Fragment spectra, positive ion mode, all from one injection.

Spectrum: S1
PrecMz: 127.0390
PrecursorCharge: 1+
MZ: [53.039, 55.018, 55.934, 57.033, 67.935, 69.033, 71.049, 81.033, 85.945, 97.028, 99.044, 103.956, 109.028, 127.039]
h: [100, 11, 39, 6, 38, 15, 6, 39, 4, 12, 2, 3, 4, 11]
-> The ion is C6H7O3+. May be an in-source fragment. (p = 0.99). Observed at 3.8 min.
Peak formulas, by exact mass: 127.039: C6H7O3+ (precursor) | 109.028: C6H5O2+ (loss of H2O) | 97.028: C5H5O2+ (loss of CH2O) | 81.033: C5H5O+ (loss of CH2O2) | 71.049: C4H7O+ (loss of C2O2) | 69.033: C4H5O+ (loss of C2H2O2) | 57.033: C3H5O+ (loss of C3H2O2) | 55.018: C3H3O+ (loss of C3H4O2) | 53.039: C4H5+ (loss of C2H2O3)

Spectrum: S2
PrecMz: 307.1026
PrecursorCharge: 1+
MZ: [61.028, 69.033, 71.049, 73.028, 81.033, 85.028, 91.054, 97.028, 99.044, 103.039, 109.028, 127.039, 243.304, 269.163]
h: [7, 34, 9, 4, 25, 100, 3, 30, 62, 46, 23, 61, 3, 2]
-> The ion is C12H19O9+. (p = 1.00). Observed at 3.8 min.
Peak formulas, by exact mass: 127.039: C6H7O3+ | 109.028: C6H5O2+ | 103.039: C4H7O3+ | 99.044: C5H7O2+ | 97.028: C5H5O2+ | 85.028: C4H5O2+ | 81.033: C5H5O+ | 71.049: C4H7O+ | 69.033: C4H5O+ | 61.028: C2H5O2+

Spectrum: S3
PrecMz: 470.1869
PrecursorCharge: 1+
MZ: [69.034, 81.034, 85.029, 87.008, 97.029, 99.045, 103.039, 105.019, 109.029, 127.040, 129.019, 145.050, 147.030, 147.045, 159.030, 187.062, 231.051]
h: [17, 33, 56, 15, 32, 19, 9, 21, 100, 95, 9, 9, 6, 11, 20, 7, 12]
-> Likely formula C18H28O13 ([M+NH4]+, ion C18H32NO13+). (p = 0.98). Observed at 3.9 min.
Peak formulas, by exact mass: 147.045: C9H7O2+ | 145.050: C6H9O4+ | 127.040: C6H7O3+ | 109.029: C6H5O2+ | 105.019: C3H5O4+ | 103.039: C4H7O3+ | 99.045: C5H7O2+ | 97.029: C5H5O2+ | 87.008: C3H3O3+ | 85.029: C4H5O2+ | 81.034: C5H5O+ | 69.034: C4H5O+

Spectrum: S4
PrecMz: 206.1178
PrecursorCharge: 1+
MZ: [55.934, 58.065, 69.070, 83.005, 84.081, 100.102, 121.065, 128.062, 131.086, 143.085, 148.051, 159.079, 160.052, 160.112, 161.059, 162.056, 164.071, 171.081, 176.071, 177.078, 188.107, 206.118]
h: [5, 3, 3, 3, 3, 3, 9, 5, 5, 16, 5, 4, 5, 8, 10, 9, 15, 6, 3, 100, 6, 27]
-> Likely formula C12H15NO2 ([M+H]+, ion C12H16NO2+). (p = 0.70). Observed at 3.9 min.
Peak formulas, by exact mass: 206.118: C12H16NO2+ (precursor) | 188.107: C12H14NO+ (loss of H2O) | 177.078: C10H11NO2+• | 171.081: C12H11O+ (loss of H2O + NH3) | 164.071: C9H10NO2+ (loss of C3H6) | 162.056: C9H8NO2+ (loss of C3H8) | 161.059: C10H9O2+ (loss of C2H7N) | 160.112: C11H14N+ (loss of CH2O2) | 159.079: C11H11O+ (loss of CH5NO) | 143.085: C11H11+ (loss of CH5NO2) | 131.086: C10H11+ (loss of C2H5NO2) | 121.065: C8H9O+ (loss of C4H7NO)
Structure candidates for C12H15NO2 [M+H]+, most likely first: CCCC1=NCCc2cc(O)c(O)cc21 (in silico): 12% | none of these: 88%

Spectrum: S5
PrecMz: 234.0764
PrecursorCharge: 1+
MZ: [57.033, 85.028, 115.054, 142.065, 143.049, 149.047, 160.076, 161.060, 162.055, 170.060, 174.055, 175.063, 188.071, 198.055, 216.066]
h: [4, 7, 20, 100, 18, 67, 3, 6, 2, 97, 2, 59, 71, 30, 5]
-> Likely formula C12H11NO4 ([M+H]+, ion C12H12NO4+). (p = 0.87). Observed at 3.9 min.
Peak formulas, by exact mass: 216.066: C12H10NO3+ (loss of H2O) | 198.055: C12H8NO2+ (loss of 2 H2O) | 188.071: C11H10NO2+ (loss of CH2O2) | 175.063: C10H9NO2+• | 170.060: C11H8NO+ (loss of CH2O2 + H2O) | 161.060: C10H9O2+ (loss of C2H3NO2) | 149.047: C8H7NO2+• | 143.049: C10H7O+ (loss of C2H5NO3) | 142.065: C10H8N+ (loss of C2H4O4) | 115.054: C9H7+ | 85.028: C4H5O2+

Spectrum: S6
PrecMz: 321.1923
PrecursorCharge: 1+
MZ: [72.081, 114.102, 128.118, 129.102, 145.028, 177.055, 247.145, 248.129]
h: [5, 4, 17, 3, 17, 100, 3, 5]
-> Likely formula C16H24N4O3 ([M+H]+, ion C16H25N4O3+). Likely class: Cinnamic acids and derivatives. (p = 0.96). Observed at 3.9 min.
Peak formulas, by exact mass: 248.129: C14H18NO3+ (loss of C2H7N3) | 177.055: C10H9O3+ | 145.028: C9H5O2+ | 128.118: C6H14N3+ | 114.102: C5H12N3+ | 72.081: C4H10N+
Structure candidates for C16H24N4O3 [M+H]+, most likely first: CN=C(N)NCCCCNC(=O)C=Cc1ccc(O)c(OC)c1 (in silico): 20% | none of these: 80%

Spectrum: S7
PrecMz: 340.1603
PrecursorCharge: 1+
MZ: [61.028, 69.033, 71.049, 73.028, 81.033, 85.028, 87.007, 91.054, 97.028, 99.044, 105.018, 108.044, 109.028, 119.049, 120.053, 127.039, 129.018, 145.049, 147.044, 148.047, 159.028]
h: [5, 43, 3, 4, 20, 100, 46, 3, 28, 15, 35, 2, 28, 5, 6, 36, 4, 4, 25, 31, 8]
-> Likely formula C13H22O9 ([M+NH4]+, ion C13H26NO9+). (p = 0.95). Observed at 3.9 min.
Peak formulas, by exact mass: 159.028: C6H7O5+ | 147.044: C9H7O2+ | 145.049: C6H9O4+ | 129.018: C5H5O4+ | 127.039: C6H7O3+ | 119.049: C8H7O+ | 109.028: C6H5O2+ | 105.018: C3H5O4+ | 99.044: C5H7O2+ | 97.028: C5H5O2+ | 87.007: C3H3O3+ | 85.028: C4H5O2+ | 81.033: C5H5O+ | 73.028: C3H5O2+ | 69.033: C4H5O+ | 61.028: C2H5O2+
Structure candidates for C13H22O9 [M+NH4]+, most likely first: CCCCOC1OC(COC(=O)CC(=O)O)C(O)C(O)C1O (in silico): 11% | CC(C)COC1OC(COC(=O)CC(=O)O)C(O)C(O)C1O (in silico): 3% | none of these: 86%

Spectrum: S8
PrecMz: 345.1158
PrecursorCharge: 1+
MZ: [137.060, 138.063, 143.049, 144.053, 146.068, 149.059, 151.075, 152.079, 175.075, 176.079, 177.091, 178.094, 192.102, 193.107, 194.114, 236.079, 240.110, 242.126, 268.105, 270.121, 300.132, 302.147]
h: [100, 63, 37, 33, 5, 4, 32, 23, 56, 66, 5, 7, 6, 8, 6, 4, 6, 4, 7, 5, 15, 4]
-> Likely formula C13H22O9 ([M+Na]+, ion C13H22NaO9+). This ion alone may not settle the call. (p = 0.90). Observed at 3.9 min.
Peak formulas, by exact mass: 193.107: C8H17O5+ | 177.091: C11H13O2+ | 175.075: C11H11O2+ | 151.075: C9H11O2+ | 143.049: C10H7O+ | 137.060: C8H9O2+

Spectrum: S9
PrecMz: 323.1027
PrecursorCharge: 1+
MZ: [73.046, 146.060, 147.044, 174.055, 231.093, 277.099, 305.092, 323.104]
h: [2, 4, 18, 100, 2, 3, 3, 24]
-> Likely formula C18H14N2O4 ([M+H]+, ion C18H15N2O4+). (p = 0.86). Observed at 3.9 min.
Peak formulas, by exact mass: 323.104: C18H15N2O4+ (precursor) | 174.055: C10H8NO2+ | 147.044: C9H7O2+ | 146.060: C9H8NO+

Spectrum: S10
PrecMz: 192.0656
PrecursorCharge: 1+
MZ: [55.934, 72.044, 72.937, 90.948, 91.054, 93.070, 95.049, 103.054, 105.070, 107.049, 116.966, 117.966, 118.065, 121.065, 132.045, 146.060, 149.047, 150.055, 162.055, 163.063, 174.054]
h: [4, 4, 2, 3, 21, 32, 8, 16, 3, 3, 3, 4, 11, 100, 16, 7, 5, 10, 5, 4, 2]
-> Likely formula C10H9NO3 ([M+H]+, ion C10H10NO3+). (p = 0.74). Observed at 3.9 min.
Peak formulas, by exact mass: 162.055: C9H8NO2+ (loss of CH2O) | 150.055: C8H8NO2+ (loss of C2H2O) | 146.060: C9H8NO+ (loss of CH2O2) | 132.045: C8H6NO+ (loss of C2H4O2) | 121.065: C8H9O+ (loss of C2HNO2) | 118.065: C8H8N+ (loss of C2H2O3) | 103.054: C8H7+ (loss of C2H3NO3) | 95.049: C6H7O+ (loss of C4H3NO2) | 93.070: C7H9+ (loss of C3HNO3) | 91.054: C7H7+ | 72.044: C3H6NO+

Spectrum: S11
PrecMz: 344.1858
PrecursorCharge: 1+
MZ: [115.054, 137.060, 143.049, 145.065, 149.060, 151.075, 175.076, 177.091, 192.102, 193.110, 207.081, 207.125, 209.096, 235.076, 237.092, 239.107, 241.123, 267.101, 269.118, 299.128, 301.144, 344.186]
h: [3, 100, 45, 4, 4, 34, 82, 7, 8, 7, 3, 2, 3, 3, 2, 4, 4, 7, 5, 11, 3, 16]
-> The ion is C20H26NO4+. Likely class: Isoquinolines and derivatives. (p = 1.00). Observed at 3.9 min.
Peak formulas, by exact mass: 344.186: C20H26NO4+ (precursor) | 299.128: C18H19O4+ (loss of C2H7N) | 269.118: C17H17O3+ (loss of C3H9NO) | 267.101: C17H15O3+ (loss of C3H11NO) | 192.102: C11H14NO2+ | 177.091: C11H13O2+ | 175.076: C11H11O2+ | 151.075: C9H11O2+ | 149.060: C9H9O2+ | 143.049: C10H7O+ | 137.060: C8H9O2+

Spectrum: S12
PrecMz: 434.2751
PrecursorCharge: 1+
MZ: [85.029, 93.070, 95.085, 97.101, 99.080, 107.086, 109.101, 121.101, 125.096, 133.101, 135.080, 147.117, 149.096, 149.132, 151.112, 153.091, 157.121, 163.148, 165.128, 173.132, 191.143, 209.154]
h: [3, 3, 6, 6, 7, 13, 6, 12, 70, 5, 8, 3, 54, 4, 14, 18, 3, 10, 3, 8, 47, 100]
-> Likely formula C21H36O8 ([M+NH4]+, ion C21H40NO8+). (p = 0.92). Observed at 3.9 min.
Peak formulas, by exact mass: 209.154: C13H21O2+ | 191.143: C13H19O+ | 173.132: C13H17+ | 163.148: C12H19+ | 153.091: C9H13O2+ | 151.112: C10H15O+ | 149.096: C10H13O+ | 135.080: C9H11O+ | 133.101: C10H13+ | 125.096: C8H13O+ | 121.101: C9H13+ | 109.101: C8H13+ | 107.086: C8H11+ | 99.080: C6H11O+ | 97.101: C7H13+ | 95.085: C7H11+

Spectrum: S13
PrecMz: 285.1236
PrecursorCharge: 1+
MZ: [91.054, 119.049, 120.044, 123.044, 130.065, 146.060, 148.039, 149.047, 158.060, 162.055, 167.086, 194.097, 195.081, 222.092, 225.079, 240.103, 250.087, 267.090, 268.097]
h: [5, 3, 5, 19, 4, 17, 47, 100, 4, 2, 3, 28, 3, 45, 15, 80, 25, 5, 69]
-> Best ion formula, uncertain: C16H17N2O3+. (p = 0.76). Observed at 3.9 min.
Peak formulas, by exact mass: 268.097: C16H14NO3+ (loss of NH3) | 250.087: C16H12NO2+ (loss of H2O + NH3) | 240.103: C15H14NO2+ (loss of CH3NO) | 225.079: C14H11NO2+• | 222.092: C15H12NO+ (loss of CH5NO2) | 194.097: C14H12N+ (loss of C2H5NO3) | 149.047: C8H7NO2+• | 148.039: C8H6NO2+ | 146.060: C9H8NO+ | 123.044: C7H7O2+ | 120.044: C7H6NO+ | 91.054: C7H7+

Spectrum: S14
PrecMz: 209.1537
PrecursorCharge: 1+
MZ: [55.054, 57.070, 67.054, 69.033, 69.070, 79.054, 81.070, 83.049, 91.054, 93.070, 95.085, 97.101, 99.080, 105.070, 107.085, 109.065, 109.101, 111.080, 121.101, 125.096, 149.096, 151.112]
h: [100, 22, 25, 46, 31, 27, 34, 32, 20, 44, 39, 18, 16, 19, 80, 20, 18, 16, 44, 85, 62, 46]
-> The ion is C13H21O2+. (p = 1.00). Observed at 3.9 min.
Peak formulas, by exact mass: 151.112: C10H15O+ (loss of C3H6O) | 149.096: C10H13O+ (loss of C3H8O) | 125.096: C8H13O+ (loss of C5H8O) | 121.101: C9H13+ (loss of C4H8O2) | 111.080: C7H11O+ (loss of C6H10O) | 109.101: C8H13+ | 109.065: C7H9O+ | 107.085: C8H11+ | 105.070: C8H9+ | 99.080: C6H11O+ | 97.101: C7H13+ | 95.085: C7H11+ | 93.070: C7H9+ | 91.054: C7H7+ | 83.049: C5H7O+ | 81.070: C6H9+ | 79.054: C6H7+ | 69.070: C5H9+ | 69.033: C4H5O+ | 67.054: C5H7+ | 57.070: C4H9+ | 55.054: C4H7+

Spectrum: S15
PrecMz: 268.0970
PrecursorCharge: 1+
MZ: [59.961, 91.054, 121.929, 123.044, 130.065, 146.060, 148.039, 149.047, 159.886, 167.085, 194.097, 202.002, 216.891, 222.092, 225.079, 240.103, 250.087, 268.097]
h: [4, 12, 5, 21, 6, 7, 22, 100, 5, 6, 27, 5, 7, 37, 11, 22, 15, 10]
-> The ion is C16H14NO3+. (p = 0.99) Possibly an in-source product of S13. Observed at 3.9 min.
Peak formulas, by exact mass: 268.097: C16H14NO3+ (precursor) | 250.087: C16H12NO2+ (loss of H2O) | 225.079: C14H11NO2+• | 222.092: C15H12NO+ (loss of CH2O2) | 194.097: C14H12N+ (loss of C2H2O3) | 167.085: C13H11+ | 149.047: C8H7NO2+• | 148.039: C8H6NO2+ | 146.060: C9H8NO+ | 130.065: C9H8N+ | 123.044: C7H7O2+ | 91.054: C7H7+

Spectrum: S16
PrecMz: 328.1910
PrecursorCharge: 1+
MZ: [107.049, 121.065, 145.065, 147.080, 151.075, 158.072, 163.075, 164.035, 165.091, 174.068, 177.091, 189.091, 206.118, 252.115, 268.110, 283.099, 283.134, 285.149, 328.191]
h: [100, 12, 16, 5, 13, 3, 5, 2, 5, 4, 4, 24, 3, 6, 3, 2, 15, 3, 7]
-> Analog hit: Armepavine | COc1cc2c(cc1OC)C(Cc1ccc(O)cc1)N(C)CC2 | [M+H]+ | delta +14.0157 | +CH2. Likely C20H25NO3, observed as [M+H]+. Most simply one more CH2 (methylated form or homolog), position undetermined. Treat the relationship as a lead only. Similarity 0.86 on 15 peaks. Observed at 4.0 min.
Peak formulas, by exact mass: 328.191: C20H26NO3+ (precursor) | 206.118: C12H16NO2+ | 189.091: C12H13O2+ | 177.091: C11H13O2+ | 165.091: C10H13O2+ | 163.075: C10H11O2+ | 151.075: C9H11O2+ | 147.080: C10H11O+ | 145.065: C10H9O+ | 121.065: C8H9O+ | 107.049: C7H7O+

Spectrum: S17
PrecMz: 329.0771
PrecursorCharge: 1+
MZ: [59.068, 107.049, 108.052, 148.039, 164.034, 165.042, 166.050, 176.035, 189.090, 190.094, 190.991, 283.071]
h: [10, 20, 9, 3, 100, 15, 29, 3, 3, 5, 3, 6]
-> Best ion formula, uncertain: C16H13N2O6+. (p = 0.87). Observed at 4.0 min.
Peak formulas, by exact mass: 283.071: C15H11N2O4+ (loss of CH2O2) | 166.050: C8H8NO3+ | 165.042: C8H7NO3+• | 164.034: C8H6NO3+ | 107.049: C7H7O+

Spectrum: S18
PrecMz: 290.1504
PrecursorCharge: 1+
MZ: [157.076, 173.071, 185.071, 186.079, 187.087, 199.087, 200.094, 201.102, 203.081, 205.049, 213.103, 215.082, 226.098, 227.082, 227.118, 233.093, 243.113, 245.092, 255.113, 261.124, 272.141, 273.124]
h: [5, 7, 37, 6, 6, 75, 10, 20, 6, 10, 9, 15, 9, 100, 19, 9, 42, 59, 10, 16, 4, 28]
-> Likely formula C15H19N3O3 ([M+H]+, ion C15H20N3O3+). (p = 0.83). Observed at 4.0 min.
Peak formulas, by exact mass: 273.124: C15H17N2O3+ (loss of NH3) | 261.124: C14H17N2O3+ (loss of CH3N) | 255.113: C15H15N2O2+ (loss of H2O + NH3) | 245.092: C13H13N2O3+ (loss of C2H7N) | 243.113: C14H15N2O2+ (loss of CH5NO) | 233.093: C12H13N2O3+ (loss of C3H7N) | 227.118: C14H15N2O+ (loss of CH5NO2) | 227.082: C13H11N2O2+ (loss of C2H9NO) | 215.082: C12H11N2O2+ (loss of C3H9NO) | 213.103: C13H13N2O+ (loss of C2H7NO2) | 203.081: C11H11N2O2+ (loss of C4H9NO) | 201.102: C12H13N2O+ (loss of C3H7NO2) | 200.094: C12H12N2O+• | 199.087: C12H11N2O+ (loss of C3H9NO2) | 187.087: C11H11N2O+ | 185.071: C11H9N2O+ | 173.071: C10H9N2O+ | 157.076: C10H9N2+

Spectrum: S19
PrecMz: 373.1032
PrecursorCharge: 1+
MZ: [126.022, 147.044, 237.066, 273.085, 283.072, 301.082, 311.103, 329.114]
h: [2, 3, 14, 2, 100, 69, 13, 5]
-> C18H17N2O7+ fits the precursor and fragments; [M+H]+ of C18H16N2O7. Structure not assigned. Observed at 4.0 min.
Peak formulas, by exact mass: 311.103: C17H15N2O4+ (loss of CH2O3) | 301.082: C15H13N2O5+ (loss of C3H4O2) | 283.072: C15H11N2O4+ (loss of C3H6O3) | 237.066: C14H9N2O2+

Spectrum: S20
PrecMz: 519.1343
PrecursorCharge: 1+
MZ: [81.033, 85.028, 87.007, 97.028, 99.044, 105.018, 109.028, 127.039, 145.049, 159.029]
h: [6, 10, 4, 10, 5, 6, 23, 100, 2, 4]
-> The ion is C21H27O15+. (p = 1.00). Observed at 4.1 min.
Peak formulas, by exact mass: 159.029: C6H7O5+ | 127.039: C6H7O3+ | 109.028: C6H5O2+ | 105.018: C3H5O4+ | 99.044: C5H7O2+ | 97.028: C5H5O2+ | 87.007: C3H3O3+ | 85.028: C4H5O2+ | 81.033: C5H5O+

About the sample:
Species: Piper
MS platform: Orbitrap ID-X
Preparation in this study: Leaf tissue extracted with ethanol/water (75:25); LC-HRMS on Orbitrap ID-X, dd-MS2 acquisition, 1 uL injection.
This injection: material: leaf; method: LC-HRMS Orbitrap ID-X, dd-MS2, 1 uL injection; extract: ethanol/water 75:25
Data set: Piper Plants LC-HRMS Screening
Repository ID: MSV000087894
